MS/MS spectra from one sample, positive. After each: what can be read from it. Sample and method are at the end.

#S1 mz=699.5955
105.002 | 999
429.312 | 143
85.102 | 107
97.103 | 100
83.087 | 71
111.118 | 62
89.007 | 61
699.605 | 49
Unassigned. It comes off at 13.1 min.

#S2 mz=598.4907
89.060 | 999
133.086 | 641
371.229 | 301
311.296 | 161 <C20H39O2+>
87.044 | 117 <C4H7O2+>
177.113 | 112
103.039 | 103 <C4H7O3+>
598.496 | 91 <C31H68NO9+ (precursor)>
211.205 | 76 <C14H27O+>
85.101 | 58 <C6H13+>
124.112 | 54
124.087 | 49
221.140 | 46
131.071 | 46 <C6H11O3+>
Ion C31H68NO9+, likely [M+NH4]+ of C31H64O9; structure open. It comes off at 11.8 min.
Chance of each structure for C31H64O9 [M+NH4]+: CCCCCCCCCCCCCCCOCCOCCOCCOCCOCCOCCOCCOCCO: 26%; CCCCCCCCCCCCCC(C)OCCOCCOCCOCCOCCOCCOCCOCCO (in silico): 5%; CC(C)CCCC(C)CCCC(C)CCOCCOCCOCCOCCOCCOCCOCCOCCO: 4%; other: 65%

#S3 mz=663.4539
495.265 | 999 <C30H40O4P+>
551.328 | 527 <C34H48O4P+>
439.203 | 488 <C26H32O4P+>
607.391 | 337 <C38H56O4P+ (loss of C4H8)>
383.141 | 178 <C22H24O4P+>
663.454 | 115 <C42H64O4P+ (precursor)>
327.078 | 45
Neutral formula C42H63O4P ([M+H]+); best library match Tris(2,4-di-tert-butylphenyl)phosphate, SMILES CC(C)(C)c1ccc(OP(=O)(Oc2ccc(C(C)(C)C)cc2C(C)(C)C)Oc2ccc(C(C)(C)C)cc2C(C)(C)C)c(C(C)(C)C)c1. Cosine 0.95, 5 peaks. It comes off at 13.1 min.

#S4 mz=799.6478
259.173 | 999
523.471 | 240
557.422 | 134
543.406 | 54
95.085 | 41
Unassigned. It comes off at 13.3 min.

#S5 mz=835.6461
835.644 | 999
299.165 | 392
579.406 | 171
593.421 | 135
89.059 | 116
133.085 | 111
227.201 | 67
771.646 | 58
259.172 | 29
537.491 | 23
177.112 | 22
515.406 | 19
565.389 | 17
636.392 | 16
Not annotated. It comes off at 13.6 min.

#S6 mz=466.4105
89.060 | 999
225.133 | 975 <C9H21O6+>
133.086 | 919
71.085 | 392 <C5H11+>
337.258 | 274 <C17H37O6+>
151.096 | 191 <C6H15O4+>
101.060 | 131 <C5H9O2+>
119.070 | 121 <C5H11O3+>
75.044 | 89 <C3H7O2+>
87.044 | 81 <C4H7O2+>
207.123 | 69 <C9H19O5+>
239.149 | 67 <C10H23O6+>
Ion C25H56NO6+, likely [M+NH4]+ of C25H52O6; structure open. It comes off at 11.5 min.

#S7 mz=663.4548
551.328 | 999 <C34H48O4P+>
495.266 | 528 <C30H40O4P+>
607.391 | 500 <C38H56O4P+ (loss of C4H8)>
663.456 | 481 <C42H64O4P+ (precursor)>
439.204 | 175 <C26H32O4P+>
345.161 | 57
383.141 | 48 <C22H24O4P+>
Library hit: Tris(2,4-di-tert-butylphenyl)phosphate; C42H63O4P; [M+H]+; CC(C)(C)c1ccc(OP(=O)(Oc2ccc(C(C)(C)C)cc2C(C)(C)C)Oc2ccc(C(C)(C)C)cc2C(C)(C)C)c(C(C)(C)C)c1. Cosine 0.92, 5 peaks. It comes off at 13.7 min.

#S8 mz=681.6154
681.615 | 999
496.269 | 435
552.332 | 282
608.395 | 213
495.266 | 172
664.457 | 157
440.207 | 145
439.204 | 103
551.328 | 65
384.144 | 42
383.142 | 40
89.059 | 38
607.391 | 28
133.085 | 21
No confident match or formula. It comes off at 13.1 min.

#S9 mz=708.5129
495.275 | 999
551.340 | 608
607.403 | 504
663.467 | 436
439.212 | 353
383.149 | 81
Unknown. It comes off at 13.1 min.

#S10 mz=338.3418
69.069 | 999 <C5H9+>
83.085 | 765 <C6H11+>
97.101 | 699 <C7H13+>
81.069 | 598 <C6H9+>
95.085 | 561 <C7H11+>
135.116 | 369 <C10H15+>
109.101 | 341 <C8H13+>
121.101 | 332 <C9H13+>
67.054 | 307 <C5H7+>
114.091 | 298 <C6H12NO+>
100.075 | 287 <C5H10NO+>
71.085 | 261 <C5H11+>
149.132 | 258 <C11H17+>
93.069 | 253 <C7H9+>
Lipid FA 22:1 amide (C22H43NO, [M+H]+), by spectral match. The chain is known only by its carbons and double bonds. It comes off at 12.4 min.

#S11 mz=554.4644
89.060 | 999
133.086 | 577
327.203 | 332 <C14H31O8+>
177.113 | 135
103.039 | 92 <C4H7O3+>
87.044 | 91 <C4H7O2+>
85.101 | 64 <C6H13+>
211.206 | 61 <C14H27O+>
283.177 | 60
537.438 | 47 <C29H61O8+ (loss of NH3)>
Ion C29H64NO8+, likely [M+NH4]+ of C29H60O8; structure open. It comes off at 11.8 min.
Chance of each structure for C29H60O8 [M+NH4]+: CCCCCCCCCCCCCCCOCCOCCOCCOCCOCCOCCOCCO: 24%; CCCCCCCCCCCCCC(C)OCCOCCOCCOCCOCCOCCOCCO (in silico): 6%; other: 70%

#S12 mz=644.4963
89.060 | 999 <C4H9O2+>
133.086 | 617 <C6H13O3+>
459.280 | 268 <C20H43O11+>
177.112 | 136 <C8H17O4+>
87.044 | 85 <C4H7O2+>
Ion C32H70NO11+, likely [M+NH4]+ of C32H66O11; structure open. It comes off at 13.3 min.
Chance of each structure for C32H66O11 [M+NH4]+: CCCCCCCCCCCCOCCOCCOCCOCCOCCOCCOCCOCCOCCOCCO: 37%; CC(C)CC(C)CC(CC(C)C)OCCOCCOCCOCCOCCOCCOCCOCCOCCOCCO: 6%; CCCCCCCCCCC(C)OCCOCCOCCOCCOCCOCCOCCOCCOCCOCCO (in silico): 4%; other: 53%

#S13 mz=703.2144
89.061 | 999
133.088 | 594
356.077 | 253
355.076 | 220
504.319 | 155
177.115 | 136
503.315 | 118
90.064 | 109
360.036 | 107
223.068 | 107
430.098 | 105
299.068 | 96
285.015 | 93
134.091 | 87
Unknown. It comes off at 12.1 min.

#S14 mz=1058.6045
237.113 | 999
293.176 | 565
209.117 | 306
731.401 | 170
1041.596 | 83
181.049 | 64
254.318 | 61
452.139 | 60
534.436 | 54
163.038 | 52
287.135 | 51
No confident match or formula. It comes off at 11.5 min.

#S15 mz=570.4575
89.060 | 999 <C4H9O2+>
133.086 | 583 <C6H13O3+>
372.231 | 263
371.228 | 231 <C16H35O9+>
90.063 | 164
134.089 | 158
177.112 | 121 <C8H17O4+>
87.044 | 44 <C4H7O2+>
178.116 | 43
Ion C29H64NO9+, likely [M+NH4]+ of C29H60O9; structure open. It comes off at 11.6 min.
Chance of each structure for C29H60O9 [M+NH4]+: CCCCCCCCCCCC(C)OCCOCCOCCOCCOCCOCCOCCOCCO: 26%; CCCCCCCCCCCCCOCCOCCOCCOCCOCCOCCOCCOCCO: 14%; CCCCCCCCCCC(CC)OCCOCCOCCOCCOCCOCCOCCOCCO (in silico): 4%; CCCCCCC(CCCCCC)OCCOCCOCCOCCOCCOCCOCCOCCO (in silico): 3%; other: 53%

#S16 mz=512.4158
89.060 | 999 <C4H9O2+>
133.086 | 598 <C6H13O3+>
327.201 | 418 <C14H31O8+>
177.112 | 114 <C8H17O4+>
71.085 | 76 <C5H11+>
270.163 | 51
90.063 | 51
271.165 | 46
87.044 | 43 <C4H7O2+>
Ion C26H58NO8+, likely [M+NH4]+ of C26H54O8; structure open. It comes off at 11.5 min.
Chance of each structure for C26H54O8 [M+NH4]+: Dodecylheptaglycol, CCCCCCCCCCCCOCCOCCOCCOCCOCCOCCOCCO: 30%; CCCCCCCCCCC(C)OCCOCCOCCOCCOCCOCCOCCO (in silico): 5%; other: 65%

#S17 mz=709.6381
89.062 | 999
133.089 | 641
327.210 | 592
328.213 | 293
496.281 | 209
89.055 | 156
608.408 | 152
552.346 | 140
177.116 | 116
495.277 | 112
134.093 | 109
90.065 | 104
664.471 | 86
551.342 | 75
No annotation. It comes off at 11.5 min.

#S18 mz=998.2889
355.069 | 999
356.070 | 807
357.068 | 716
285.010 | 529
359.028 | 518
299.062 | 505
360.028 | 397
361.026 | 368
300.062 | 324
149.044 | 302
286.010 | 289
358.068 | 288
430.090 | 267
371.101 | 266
Not annotated. It comes off at 11.5 min.

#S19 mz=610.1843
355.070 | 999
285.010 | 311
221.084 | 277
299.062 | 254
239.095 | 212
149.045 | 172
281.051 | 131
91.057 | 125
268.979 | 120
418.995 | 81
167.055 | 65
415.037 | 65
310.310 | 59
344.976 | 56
No confident match or formula. It comes off at 12.6 min.

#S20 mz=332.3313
91.054 | 999 <C7H7+>
332.331 | 413 <C23H42N+ (precursor)>
240.269 | 318 <C16H34N+ (loss of C7H8)>
Benzyl-dimethyl-tetradecylammonium, CCCCCCCCCCCCCC[N+](C)(C)Cc1ccccc1 or a close isomer (C23H42N, [M]+). Class: Benzene and substituted derivatives. It comes off at 11.7 min.
Chance of each structure for C23H42N [M]+: Benzyl-dimethyl-tetradecylammonium, CCCCCCCCCCCCCC[N+](C)(C)Cc1ccccc1: 97%; other: 3%

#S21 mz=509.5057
254.248 | 999 <C16H32NO+>
282.280 | 959 <C18H36NO+>
253.264 | 330 <C16H33N2+>
271.275 | 321 <C16H35N2O+>
281.296 | 306 <C18H37N2+>
299.306 | 288 <C18H39N2O+>
509.504 | 97 <C32H65N2O2+ (precursor)>
226.217 | 62 <C14H28NO+>
310.312 | 49 <C20H40NO+>
Ion C32H65N2O2+, likely [M+H]+ of C32H64N2O2; structure open. It comes off at 12.4 min.
Chance of each structure for C32H64N2O2 [M+H]+: N-[2-(tetradecanoylamino)ethyl]hexadecanamide, CCCCCCCCCCCCCCCC(=O)NCCNC(=O)CCCCCCCCCCCCC: 50%; other: 50%

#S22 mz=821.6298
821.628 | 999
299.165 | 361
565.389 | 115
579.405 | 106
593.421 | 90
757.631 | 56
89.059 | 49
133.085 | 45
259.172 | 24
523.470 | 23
No annotation. It comes off at 13.4 min.

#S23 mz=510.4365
89.059 | 999
269.160 | 450 <C11H25O7+>
133.086 | 416
71.085 | 405 <C5H11+>
381.285 | 232 <C19H41O7+>
195.123 | 186 <C8H19O5+>
177.112 | 157
283.175 | 154 <C12H27O7+>
101.060 | 109 <C5H9O2+>
87.044 | 100 <C4H7O2+>
119.070 | 80 <C5H11O3+>
75.044 | 67 <C3H7O2+>
85.101 | 65 <C6H13+>
151.096 | 55 <C6H15O4+>
Ion C27H60NO7+, likely [M+NH4]+ of C27H56O7; structure open. It comes off at 11.5 min.

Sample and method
Source: Escherichia coli
MS platform: Orbitrap ID-X
Study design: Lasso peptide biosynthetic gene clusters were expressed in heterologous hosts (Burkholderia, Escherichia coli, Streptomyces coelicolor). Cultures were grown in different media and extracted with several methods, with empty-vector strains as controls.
Medium: LB
Method: Orbitrap ID-X LC-MS/MS
Extract: methanol pellet extraction
Dataset: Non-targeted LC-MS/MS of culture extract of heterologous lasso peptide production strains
